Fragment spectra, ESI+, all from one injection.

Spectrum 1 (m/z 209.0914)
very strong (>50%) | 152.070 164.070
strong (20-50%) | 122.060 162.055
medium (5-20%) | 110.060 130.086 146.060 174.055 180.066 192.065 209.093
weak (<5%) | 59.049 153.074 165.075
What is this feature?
Ion formula C10H13N2O3+; adduct and structure open. RT 1.5 min.
Peak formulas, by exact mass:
- m/z 209.093 precursor
- m/z 192.065 C10H10NO3+ (loss of NH3)
- m/z 180.066 C9H10NO3+ (loss of CH3N)
- m/z 174.055 C10H8NO2+ (loss of H2O + NH3)
- m/z 164.070 C9H10NO2+ (loss of CH3NO)
- m/z 162.055 C9H8NO2+ (loss of CH5NO)
- m/z 152.070 C8H10NO2+ (loss of C2H3NO)
- m/z 146.060 C9H8NO+ (loss of CH5NO2)
- m/z 122.060 C7H8NO+ (loss of C3H5NO2)
- m/z 110.060 C6H8NO+ (loss of C4H5NO2)
Structure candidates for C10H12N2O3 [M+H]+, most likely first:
- Formyl-5-hydroxykynurenamine, NCCC(=O)c1cc(O)ccc1NC=O, p=0.25
- not listed, p=0.75

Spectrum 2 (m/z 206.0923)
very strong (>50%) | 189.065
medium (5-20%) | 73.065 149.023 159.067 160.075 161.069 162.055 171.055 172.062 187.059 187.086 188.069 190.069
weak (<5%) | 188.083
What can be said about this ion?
C10H12N3O2+; most likely C10H11N3O2 as [M+H]+. No structure assigned. RT 1.9 min.
Peak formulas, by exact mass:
- m/z 189.065 C10H9N2O2+ (loss of NH3)
- m/z 171.055 C10H7N2O+ (loss of H2O + NH3)
- m/z 162.055 C9H8NO2+ (loss of CH4N2)
- m/z 73.065 C4H9O+ (loss of C6H3N3O)

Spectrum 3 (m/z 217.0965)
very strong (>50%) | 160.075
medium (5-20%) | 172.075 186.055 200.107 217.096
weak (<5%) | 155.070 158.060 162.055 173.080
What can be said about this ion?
Ion formula probably C12H13N2O2+. RT 1.7 min.
Peak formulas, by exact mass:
- m/z 217.096 precursor
- m/z 186.055 C11H8NO2+ (loss of CH5N)
- m/z 172.075 C11H10NO+ (loss of CH3NO)
- m/z 160.075 C10H10NO+ (loss of C2H3NO)

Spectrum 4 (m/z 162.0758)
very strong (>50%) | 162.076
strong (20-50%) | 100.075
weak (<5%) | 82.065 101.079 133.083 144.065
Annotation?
Ion formula C6H12NO4+; adduct and structure open. RT 1.5 min.
Peak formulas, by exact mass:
- m/z 162.076 precursor
- m/z 144.065 C6H10NO3+ (loss of H2O)
- m/z 100.075 C5H10NO+ (loss of CH2O3)

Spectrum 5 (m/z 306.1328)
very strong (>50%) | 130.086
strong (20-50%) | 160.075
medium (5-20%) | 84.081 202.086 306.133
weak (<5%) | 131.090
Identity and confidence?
Ion formula C16H20NO5+; adduct and structure open. Another ion of the same compound would help confirm this. RT 1.6 min.
Peak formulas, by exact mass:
- m/z 306.133 precursor
- m/z 202.086 C12H12NO2+ (loss of C4H8O3)
- m/z 160.075 C10H10NO+ (loss of C6H10O4)
- m/z 130.086 C6H12NO2+ (loss of C10H8O3)
- m/z 84.081 C5H10N+

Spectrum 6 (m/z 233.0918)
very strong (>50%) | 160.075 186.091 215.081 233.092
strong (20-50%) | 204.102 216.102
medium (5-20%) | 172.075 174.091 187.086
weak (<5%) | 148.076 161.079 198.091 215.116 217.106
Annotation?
C12H13N2O3+; most likely C12H12N2O3 as [M+H]+. No structure assigned. RT 1.7 min.
Peak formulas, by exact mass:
- m/z 233.092 precursor
- m/z 215.081 C12H11N2O2+ (loss of H2O)
- m/z 187.086 C11H11N2O+ (loss of CH2O2)
- m/z 174.091 C11H12NO+ (loss of CHNO2)
- m/z 172.075 C11H10NO+ (loss of CH3NO2)
- m/z 160.075 C10H10NO+ (loss of C2H3NO2)
- m/z 148.076 C9H10NO+ (loss of C3H3NO2)
Structure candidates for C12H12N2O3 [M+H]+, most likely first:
- nalidixic acid, CCn1cc(C(=O)O)c(=O)c2ccc(C)nc21, p=0.24
- not listed, p=0.76

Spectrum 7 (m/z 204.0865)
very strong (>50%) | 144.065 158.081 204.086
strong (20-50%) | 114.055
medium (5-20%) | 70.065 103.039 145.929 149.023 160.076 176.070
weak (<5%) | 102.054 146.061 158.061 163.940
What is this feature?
Ion formula C8H14NO5+; adduct and structure open. RT 1.4 min.
Peak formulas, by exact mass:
- m/z 204.086 precursor
- m/z 158.081 C7H12NO3+ (loss of CH2O2)
- m/z 144.065 C6H10NO3+ (loss of C2H4O2)
- m/z 114.055 C5H8NO2+ (loss of C3H6O3)
- m/z 103.039 C4H7O3+ (loss of C4H7NO2)
- m/z 102.054 C4H8NO2+ (loss of C4H6O3)
- m/z 70.065 C4H8N+ (loss of C4H6O5)

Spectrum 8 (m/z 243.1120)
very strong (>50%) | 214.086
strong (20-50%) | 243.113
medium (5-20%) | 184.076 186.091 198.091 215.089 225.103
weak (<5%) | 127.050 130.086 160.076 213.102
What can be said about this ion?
Ion formula C14H15N2O2+; adduct and structure open. RT 1.9 min.
Peak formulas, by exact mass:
- m/z 243.113 precursor
- m/z 225.103 C14H13N2O+ (loss of H2O)
- m/z 214.086 C13H12NO2+ (loss of CH3N)
- m/z 198.091 C13H12NO+ (loss of CH3NO)
- m/z 186.091 C12H12NO+ (loss of C2H3NO)
- m/z 184.076 C12H10NO+ (loss of C2H5NO)
- m/z 160.076 C10H10NO+ (loss of C4H5NO)

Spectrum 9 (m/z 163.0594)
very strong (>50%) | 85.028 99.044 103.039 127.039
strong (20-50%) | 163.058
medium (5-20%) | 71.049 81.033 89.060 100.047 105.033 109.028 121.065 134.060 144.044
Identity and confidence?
Ion formula C6H11O5+; adduct and structure open. RT 1.8 min.
Peak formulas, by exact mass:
- m/z 163.058 precursor
- m/z 127.039 C6H7O3+ (loss of 2 H2O)
- m/z 109.028 C6H5O2+ (loss of 3 H2O)
- m/z 103.039 C4H7O3+ (loss of C2H4O2)
- m/z 99.044 C5H7O2+ (loss of CH2O2 + H2O)
- m/z 89.060 C4H9O2+ (loss of C2H2O3)
- m/z 85.028 C4H5O2+ (loss of C2H6O3)
- m/z 81.033 C5H5O+ (loss of CH6O4)
- m/z 71.049 C4H7O+ (loss of C2H4O4)

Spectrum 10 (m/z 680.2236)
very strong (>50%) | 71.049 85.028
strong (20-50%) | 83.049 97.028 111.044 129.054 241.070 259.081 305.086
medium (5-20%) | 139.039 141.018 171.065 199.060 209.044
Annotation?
Ion formula C24H42NO21+; adduct and structure open. RT 1.5 min.
Peak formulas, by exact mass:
- m/z 305.086 C12H17O9+
- m/z 259.081 C11H15O7+
- m/z 241.070 C11H13O6+
- m/z 209.044 C10H9O5+
- m/z 199.060 C9H11O5+
- m/z 171.065 C8H11O4+
- m/z 141.018 C6H5O4+
- m/z 139.039 C7H7O3+
- m/z 129.054 C6H9O3+
- m/z 111.044 C6H7O2+
- m/z 97.028 C5H5O2+
- m/z 85.028 C4H5O2+
- m/z 83.049 C5H7O+
- m/z 71.049 C4H7O+

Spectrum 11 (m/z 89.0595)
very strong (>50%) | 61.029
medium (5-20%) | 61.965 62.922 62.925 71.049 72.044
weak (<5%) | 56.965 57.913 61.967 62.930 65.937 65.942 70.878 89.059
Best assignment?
Ion formula C4H9O2+; adduct and structure open. RT 1.5 min.
Peak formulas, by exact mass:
- m/z 89.059 precursor
- m/z 71.049 C4H7O+ (loss of H2O)
- m/z 61.029 C2H5O2+ (loss of C2H4)
Structure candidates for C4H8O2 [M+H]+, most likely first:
- Ethyl acetate, CCOC(C)=O, p=0.18
- Isopropyl formate, CC(C)OC=O, p=0.06
- not listed, p=0.76

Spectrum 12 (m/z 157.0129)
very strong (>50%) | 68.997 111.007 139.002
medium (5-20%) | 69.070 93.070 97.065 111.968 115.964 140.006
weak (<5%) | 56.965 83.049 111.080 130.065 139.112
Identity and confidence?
Ion formula C6H5O5+; adduct and structure open. Possibly formed in the source. RT 1.9 min.
Peak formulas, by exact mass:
- m/z 111.007 C5H3O3+ (loss of CH2O2)
- m/z 68.997 C3HO2+ (loss of C3H4O3)

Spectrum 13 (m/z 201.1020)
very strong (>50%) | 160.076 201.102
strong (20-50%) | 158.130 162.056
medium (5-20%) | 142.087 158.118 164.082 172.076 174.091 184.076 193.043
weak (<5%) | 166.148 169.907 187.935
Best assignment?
Ion formula C12H13N2O+; adduct and structure open. RT 1.7 min.
Peak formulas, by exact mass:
- m/z 201.102 precursor
- m/z 184.076 C12H10NO+ (loss of NH3)
- m/z 174.091 C11H12NO+ (loss of HCN)
- m/z 172.076 C11H10NO+ (loss of CH3N)
- m/z 160.076 C10H10NO+ (loss of C2H3N)

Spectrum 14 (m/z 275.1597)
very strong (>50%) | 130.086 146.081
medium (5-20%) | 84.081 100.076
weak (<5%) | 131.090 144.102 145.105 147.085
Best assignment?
Ion formula C12H23N2O5+; adduct and structure open. Likely class: Carboxylic acids and derivatives. RT 1.3 min.
Peak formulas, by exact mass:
- m/z 146.081 C6H12NO3+ (loss of C6H11NO2)
- m/z 130.086 C6H12NO2+ (loss of C6H11NO3)
- m/z 100.076 C5H10NO+ (loss of C7H13NO4)
- m/z 84.081 C5H10N+ (loss of C7H13NO5)

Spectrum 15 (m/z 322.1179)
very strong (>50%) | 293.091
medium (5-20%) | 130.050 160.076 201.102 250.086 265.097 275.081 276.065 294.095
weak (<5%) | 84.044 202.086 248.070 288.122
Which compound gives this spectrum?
C18H16N3O3+; most likely C18H15N3O3 as [M+H]+. No structure assigned. RT 1.9 min.
Peak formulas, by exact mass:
- m/z 293.091 C17H13N2O3+ (loss of CH3N)
- m/z 276.065 C17H10NO3+ (loss of CH6N2)
- m/z 275.081 C17H11N2O2+ (loss of CH5NO)
- m/z 265.097 C16H13N2O2+ (loss of C2H3NO)
- m/z 250.086 C16H12NO2+ (loss of C2H4N2O)
- m/z 248.070 C16H10NO2+ (loss of C2H6N2O)
- m/z 201.102 C12H13N2O+ (loss of C6H3NO2)
- m/z 160.076 C10H10NO+ (loss of C8H6N2O2)
- m/z 130.050 C5H8NO3+ (loss of C13H8N2)

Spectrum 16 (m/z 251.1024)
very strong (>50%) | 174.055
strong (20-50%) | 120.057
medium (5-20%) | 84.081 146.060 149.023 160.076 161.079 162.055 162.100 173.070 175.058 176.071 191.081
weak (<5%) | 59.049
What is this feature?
C12H15N2O4+; most likely C12H14N2O4 as [M+H]+. No structure assigned. RT 1.9 min.
Peak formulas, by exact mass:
- m/z 191.081 C10H11N2O2+ (loss of C2H4O2)
- m/z 176.071 C10H10NO2+ (loss of C2H5NO2)
- m/z 174.055 C10H8NO2+ (loss of C2H7NO2)
- m/z 173.070 C10H9N2O+ (loss of C2H6O3)
- m/z 162.055 C9H8NO2+ (loss of C3H7NO2)
- m/z 160.076 C10H10NO+ (loss of C2H5NO3)
- m/z 149.023 C8H5O3+ (loss of C4H10N2O)
- m/z 146.060 C9H8NO+ (loss of C3H7NO3)
- m/z 120.057 C8H8O+•
- m/z 84.081 C5H10N+ (loss of C7H5NO4)
- m/z 59.049 C3H7O+ (loss of C9H8N2O3)

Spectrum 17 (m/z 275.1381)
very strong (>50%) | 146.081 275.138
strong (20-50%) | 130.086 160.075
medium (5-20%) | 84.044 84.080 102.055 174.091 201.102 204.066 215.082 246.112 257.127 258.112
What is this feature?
C15H19N2O3+; most likely C15H18N2O3 as [M+H]+. No structure assigned. RT 1.9 min.
Peak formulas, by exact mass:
- m/z 275.138 precursor
- m/z 258.112 C15H16NO3+ (loss of NH3)
- m/z 257.127 C15H17N2O2+ (loss of H2O)
- m/z 246.112 C14H16NO3+ (loss of CH3N)
- m/z 215.082 C12H11N2O2+ (loss of C3H8O)
- m/z 204.066 C11H10NO3+ (loss of C4H9N)
- m/z 201.102 C12H13N2O+ (loss of C3H6O2)
- m/z 174.091 C11H12NO+ (loss of C4H7NO2)
- m/z 160.075 C10H10NO+ (loss of C5H9NO2)
- m/z 146.081 C6H12NO3+ (loss of C9H7N)
- m/z 130.086 C6H12NO2+ (loss of C9H7NO)
- m/z 102.055 C4H8NO2+ (loss of C11H11NO)
- m/z 84.080 C5H10N+ (loss of C10H9NO3)
- m/z 84.044 C4H6NO+ (loss of C11H13NO2)
Structure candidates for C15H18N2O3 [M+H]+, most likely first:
- CC(=O)CCC(=O)NCCc1c[nH]c2ccc(O)cc12 (in silico), p=0.12
- O=C(O)C1CCCN1CCc1c[nH]c2ccc(O)cc12 (in silico), p=0.03
- not listed, p=0.85

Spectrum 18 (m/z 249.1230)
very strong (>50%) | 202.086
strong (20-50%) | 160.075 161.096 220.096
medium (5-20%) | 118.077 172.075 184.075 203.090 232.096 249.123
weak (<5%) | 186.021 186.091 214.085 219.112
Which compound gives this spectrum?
Ion formula C13H17N2O3+; adduct and structure open. RT 1.5 min.
Peak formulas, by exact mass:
- m/z 249.123 precursor
- m/z 232.096 C13H14NO3+ (loss of NH3)
- m/z 220.096 C12H14NO3+ (loss of CH3N)
- m/z 202.086 C12H12NO2+ (loss of CH5NO)
- m/z 184.075 C12H10NO+ (loss of CH7NO2)
- m/z 172.075 C11H10NO+ (loss of C2H7NO2)
- m/z 161.096 C11H13O+ (loss of C2H4N2O2)
- m/z 160.075 C10H10NO+ (loss of C3H7NO2)

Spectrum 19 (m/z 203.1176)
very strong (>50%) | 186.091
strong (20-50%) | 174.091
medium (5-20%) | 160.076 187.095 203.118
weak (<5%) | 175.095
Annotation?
C12H15N2O+; most likely C12H14N2O as [M+H]+. No structure assigned. RT 1.8 min.
Peak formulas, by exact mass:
- m/z 203.118 precursor
- m/z 186.091 C12H12NO+ (loss of NH3)
- m/z 174.091 C11H12NO+ (loss of CH3N)
- m/z 160.076 C10H10NO+ (loss of C2H5N)
Structure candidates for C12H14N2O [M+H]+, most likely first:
- Tetrahydroharmol, CC1NCCc2c1[nH]c1cc(O)ccc21, p=0.35
- 1-methyl-2,3,4,9-tetrahydro-1H-pyrido[3,4-b]indol-6-ol, CC1NCCc2c1[nH]c1ccc(O)cc21, p=0.09
- 1,2,3,4,5,6-hexahydroazepino[4,5-b]indol-8-ol, Oc1ccc2c3c([nH]c2c1)CCNCC3, p=0.08
- 1-methyl-2,3,4,9-tetrahydro-1H-pyrido[3,4-b]indol-5-ol, CC1NCCc2c1[nH]c1cccc(O)c21, p=0.05
- not listed, p=0.43

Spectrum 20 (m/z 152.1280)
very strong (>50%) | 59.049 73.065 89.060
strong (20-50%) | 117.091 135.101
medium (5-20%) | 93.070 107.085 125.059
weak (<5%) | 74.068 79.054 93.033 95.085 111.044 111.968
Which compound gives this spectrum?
C6H18NO3+; most likely C6H14O3 as [M+NH4]+. No structure assigned. RT 1.9 min.
Peak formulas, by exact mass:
- m/z 135.101 C6H15O3+ (loss of NH3)
- m/z 117.091 C6H13O2+ (loss of H2O + NH3)
- m/z 89.060 C4H9O2+ (loss of C2H9NO)
- m/z 73.065 C4H9O+ (loss of C2H9NO2)
- m/z 59.049 C3H7O+ (loss of C3H11NO2)

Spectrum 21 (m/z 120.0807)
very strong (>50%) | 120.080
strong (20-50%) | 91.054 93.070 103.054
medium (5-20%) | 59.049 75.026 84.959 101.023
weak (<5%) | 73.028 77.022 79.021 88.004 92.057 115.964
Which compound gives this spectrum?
Ion formula C8H10N+; adduct and structure open. RT 1.8 min.
Peak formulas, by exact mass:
- m/z 120.080 precursor
- m/z 103.054 C8H7+ (loss of NH3)
- m/z 93.070 C7H9+ (loss of HCN)
- m/z 91.054 C7H7+ (loss of CH3N)

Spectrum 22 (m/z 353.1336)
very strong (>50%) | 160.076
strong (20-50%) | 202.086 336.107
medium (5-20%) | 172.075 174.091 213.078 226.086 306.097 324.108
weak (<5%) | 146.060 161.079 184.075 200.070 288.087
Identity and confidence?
Ion formula C16H21N2O7+; adduct and structure open. RT 1.5 min.
Peak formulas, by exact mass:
- m/z 336.107 C16H18NO7+ (loss of NH3)
- m/z 324.108 C15H18NO7+ (loss of CH3N)
- m/z 306.097 C15H16NO6+ (loss of CH5NO)
- m/z 288.087 C15H14NO5+ (loss of CH7NO2)
- m/z 226.086 C14H12NO2+ (loss of C2H9NO5)
- m/z 202.086 C12H12NO2+ (loss of C4H9NO5)
- m/z 174.091 C11H12NO+ (loss of C5H9NO6)
- m/z 172.075 C11H10NO+ (loss of C5H11NO6)
- m/z 160.076 C10H10NO+ (loss of C6H11NO6)

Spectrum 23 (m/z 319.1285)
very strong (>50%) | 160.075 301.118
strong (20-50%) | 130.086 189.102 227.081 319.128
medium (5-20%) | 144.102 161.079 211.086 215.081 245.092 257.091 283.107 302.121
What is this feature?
C16H19N2O5+; most likely C16H18N2O5 as [M+H]+. No structure assigned. RT 1.7 min.
Peak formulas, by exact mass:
- m/z 319.128 precursor
- m/z 301.118 C16H17N2O4+ (loss of H2O)
- m/z 283.107 C16H15N2O3+ (loss of 2 H2O)
- m/z 257.091 C14H13N2O3+ (loss of C2H6O2)
- m/z 245.092 C13H13N2O3+ (loss of C3H6O2)
- m/z 227.081 C13H11N2O2+ (loss of C3H8O3)
- m/z 215.081 C12H11N2O2+ (loss of C4H8O3)
- m/z 211.086 C13H11N2O+ (loss of C3H8O4)
- m/z 189.102 C11H13N2O+ (loss of C5H6O4)
- m/z 160.075 C10H10NO+ (loss of C6H9NO4)
- m/z 144.102 C7H14NO2+ (loss of C9H5NO3)
- m/z 130.086 C6H12NO2+ (loss of C10H7NO3)

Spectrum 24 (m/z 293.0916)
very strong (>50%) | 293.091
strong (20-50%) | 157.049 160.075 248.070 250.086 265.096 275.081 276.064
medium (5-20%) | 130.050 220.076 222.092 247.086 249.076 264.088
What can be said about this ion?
Ion formula C17H13N2O3+; adduct and structure open. RT 1.9 min.
Peak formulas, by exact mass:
- m/z 293.091 precursor
- m/z 276.064 C17H10NO3+ (loss of NH3)
- m/z 275.081 C17H11N2O2+ (loss of H2O)
- m/z 265.096 C16H13N2O2+ (loss of CO)
- m/z 264.088 C16H12N2O2+•
- m/z 250.086 C16H12NO2+ (loss of HNCO)
- m/z 248.070 C16H10NO2+ (loss of CH3NO)
- m/z 247.086 C16H11N2O+ (loss of CH2O2)
- m/z 222.092 C15H12NO+ (loss of C2HNO2)
- m/z 220.076 C15H10NO+ (loss of C2H3NO2)

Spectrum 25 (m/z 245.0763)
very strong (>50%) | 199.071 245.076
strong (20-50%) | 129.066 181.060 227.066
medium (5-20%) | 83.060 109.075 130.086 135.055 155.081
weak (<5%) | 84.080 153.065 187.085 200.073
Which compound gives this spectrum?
C9H13N2O6+; most likely C9H12N2O6 as [M+H]+. No structure assigned. Likely class: Carboxylic acids and derivatives. RT 1.5 min.
Peak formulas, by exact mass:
- m/z 245.076 precursor
- m/z 227.066 C9H11N2O5+ (loss of H2O)
- m/z 199.071 C8H11N2O4+ (loss of CH2O2)
- m/z 181.060 C8H9N2O3+ (loss of CH2O2 + H2O)
- m/z 155.081 C7H11N2O2+ (loss of C2H2O4)
- m/z 135.055 C7H7N2O+ (loss of C2H6O5)
- m/z 130.086 C6H12NO2+ (loss of C3HNO4)
- m/z 129.066 C5H9N2O2+ (loss of C4H4O4)
- m/z 109.075 C6H9N2+ (loss of C3H4O6)
- m/z 84.080 C5H10N+ (loss of C4H3NO6)
- m/z 83.060 C4H7N2+ (loss of C5H6O6)
Structure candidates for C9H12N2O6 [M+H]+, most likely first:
- N#CCCC(NC(CC(=O)O)C(=O)O)C(=O)O (in silico), p=0.10
- not listed, p=0.90

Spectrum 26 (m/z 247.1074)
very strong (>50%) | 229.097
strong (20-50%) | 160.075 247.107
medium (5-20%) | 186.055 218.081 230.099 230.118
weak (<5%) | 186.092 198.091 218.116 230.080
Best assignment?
C13H15N2O3+; most likely C13H14N2O3 as [M+H]+. No structure assigned. RT 1.9 min.
Peak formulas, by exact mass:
- m/z 247.107 precursor
- m/z 229.097 C13H13N2O2+ (loss of H2O)
- m/z 218.081 C12H12NO3+ (loss of CH3N)
- m/z 186.055 C11H8NO2+ (loss of C2H7NO)
- m/z 160.075 C10H10NO+ (loss of C3H5NO2)
Structure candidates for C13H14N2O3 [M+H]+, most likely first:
- O=C(O)CC1NCCc2c1[nH]c1ccc(O)cc21 (in silico), p=0.19
- CC(=O)C(=O)NCCc1c[nH]c2ccc(O)cc12 (in silico), p=0.04
- not listed, p=0.77

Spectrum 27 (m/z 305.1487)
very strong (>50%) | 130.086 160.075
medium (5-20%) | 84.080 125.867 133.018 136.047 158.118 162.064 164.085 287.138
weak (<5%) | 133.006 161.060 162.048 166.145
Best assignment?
C16H21N2O4+; most likely C16H20N2O4 as [M+H]+. No structure assigned. RT 1.7 min.
Peak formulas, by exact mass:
- m/z 287.138 C16H19N2O3+ (loss of H2O)
- m/z 160.075 C10H10NO+ (loss of C6H11NO3)
- m/z 158.118 C8H16NO2+ (loss of C8H5NO2)
- m/z 130.086 C6H12NO2+ (loss of C10H9NO2)
- m/z 84.080 C5H10N+

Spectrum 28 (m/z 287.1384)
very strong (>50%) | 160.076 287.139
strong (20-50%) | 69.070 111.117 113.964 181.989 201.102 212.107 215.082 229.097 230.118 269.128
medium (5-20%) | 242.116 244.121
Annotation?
C16H19N2O3+; most likely C16H18N2O3 as [M+H]+. No structure assigned. RT 1.7 min.
Peak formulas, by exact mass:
- m/z 287.139 precursor
- m/z 269.128 C16H17N2O2+ (loss of H2O)
- m/z 244.121 C14H16N2O2+•
- m/z 242.116 C15H16NO2+ (loss of CH3NO)
- m/z 230.118 C14H16NO2+ (loss of C2H3NO)
- m/z 229.097 C13H13N2O2+ (loss of C3H6O)
- m/z 215.082 C12H11N2O2+ (loss of C4H8O)
- m/z 212.107 C14H14NO+ (loss of C2H5NO2)
- m/z 201.102 C12H13N2O+ (loss of C4H6O2)
- m/z 160.076 C10H10NO+ (loss of C6H9NO2)
- m/z 111.117 C8H15+ (loss of C8H4N2O3)
- m/z 69.070 C5H9+

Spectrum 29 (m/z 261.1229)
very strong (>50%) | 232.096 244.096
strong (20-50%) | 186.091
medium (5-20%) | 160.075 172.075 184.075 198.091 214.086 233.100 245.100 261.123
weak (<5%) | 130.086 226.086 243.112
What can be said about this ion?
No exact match. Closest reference: Piperine, O=C(C=CC=Cc1ccc2c(c1)OCO2)N1CCCCC1 ([M+NH4]+ 303.1703), shifted by -42.0470 (-C3H6). So [M+NH4]+ of C14H13NO3. The scaffold is a hypothesis. RT 1.6 min.
Peak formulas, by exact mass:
- m/z 261.123 precursor
- m/z 244.096 C14H14NO3+ (loss of NH3)
- m/z 232.096 C13H14NO3+ (loss of CH3N)
- m/z 226.086 C14H12NO2+ (loss of H2O + NH3)
- m/z 214.086 C13H12NO2+ (loss of CH5NO)
- m/z 198.091 C13H12NO+ (loss of CH5NO2)
- m/z 186.091 C12H12NO+ (loss of C2H5NO2)
- m/z 184.075 C12H10NO+ (loss of C2H7NO2)
- m/z 172.075 C11H10NO+ (loss of C3H7NO2)
- m/z 160.075 C10H10NO+ (loss of C4H7NO2)

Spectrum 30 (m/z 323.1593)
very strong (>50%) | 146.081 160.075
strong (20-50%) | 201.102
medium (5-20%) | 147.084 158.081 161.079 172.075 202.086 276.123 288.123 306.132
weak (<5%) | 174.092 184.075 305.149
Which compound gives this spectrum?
C16H23N2O5+; most likely C16H22N2O5 as [M+H]+. No structure assigned. RT 1.7 min.
Peak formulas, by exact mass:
- m/z 306.132 C16H20NO5+ (loss of NH3)
- m/z 288.123 C16H18NO4+ (loss of H2O + NH3)
- m/z 276.123 C15H18NO4+ (loss of CH5NO)
- m/z 202.086 C12H12NO2+ (loss of C4H11NO3)
- m/z 201.102 C12H13N2O+ (loss of C4H10O4)
- m/z 172.075 C11H10NO+ (loss of C5H13NO4)
- m/z 160.075 C10H10NO+ (loss of C6H13NO4)
- m/z 158.081 C7H12NO3+ (loss of C9H11NO2)
- m/z 146.081 C6H12NO3+ (loss of C10H11NO2)
Structure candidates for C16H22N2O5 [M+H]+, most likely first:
- CC1OC(NCCc2c[nH]c3ccc(O)cc23)C(O)C(O)C1O (in silico), p=0.07
- CC1OC(O)C(NCCc2c[nH]c3ccc(O)cc23)C(O)C1O (in silico), p=0.05
- not listed, p=0.88

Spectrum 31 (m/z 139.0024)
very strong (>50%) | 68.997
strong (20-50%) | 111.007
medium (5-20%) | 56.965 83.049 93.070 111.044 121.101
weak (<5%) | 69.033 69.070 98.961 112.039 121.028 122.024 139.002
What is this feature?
Ion formula C6H3O4+; adduct and structure open. Possibly formed in the source. RT 1.8 min.
Peak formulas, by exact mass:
- m/z 139.002 precursor
- m/z 111.007 C5H3O3+ (loss of CO)
- m/z 68.997 C3HO2+ (loss of C3H2O2)

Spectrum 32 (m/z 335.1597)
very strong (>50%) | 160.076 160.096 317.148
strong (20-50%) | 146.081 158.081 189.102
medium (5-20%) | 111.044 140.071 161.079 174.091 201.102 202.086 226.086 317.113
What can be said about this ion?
Ion formula probably C17H23N2O5+. RT 1.7 min.
Peak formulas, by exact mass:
- m/z 317.148 C17H21N2O4+ (loss of H2O)
- m/z 226.086 C14H12NO2+ (loss of C3H11NO3)
- m/z 202.086 C12H12NO2+ (loss of C5H11NO3)
- m/z 201.102 C12H13N2O+ (loss of C5H10O4)
- m/z 189.102 C11H13N2O+ (loss of C6H10O4)
- m/z 174.091 C11H12NO+ (loss of C6H11NO4)
- m/z 160.096 C7H14NO3+ (loss of C10H9NO2)
- m/z 160.076 C10H10NO+ (loss of C7H13NO4)
- m/z 158.081 C7H12NO3+ (loss of C10H11NO2)
- m/z 146.081 C6H12NO3+ (loss of C11H11NO2)
- m/z 140.071 C7H10NO2+ (loss of C10H13NO3)
- m/z 111.044 C6H7O2+

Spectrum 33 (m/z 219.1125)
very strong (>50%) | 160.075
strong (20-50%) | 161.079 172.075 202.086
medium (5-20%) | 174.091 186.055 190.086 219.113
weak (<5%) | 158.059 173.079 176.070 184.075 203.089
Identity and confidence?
Ion formula C12H15N2O2+; adduct and structure open. RT 1.7 min.
Peak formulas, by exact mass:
- m/z 219.113 precursor
- m/z 202.086 C12H12NO2+ (loss of NH3)
- m/z 190.086 C11H12NO2+ (loss of CH3N)
- m/z 174.091 C11H12NO+ (loss of CH3NO)
- m/z 172.075 C11H10NO+ (loss of CH5NO)
- m/z 160.075 C10H10NO+ (loss of C2H5NO)

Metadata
Organisms in the study include: Aspergillaceae sp., Meruliaceae sp.
Mass spectrometer: Q Exactive Plus
Material: unwetted wood shavings
Extract: 50/50 methanol/water
Dataset: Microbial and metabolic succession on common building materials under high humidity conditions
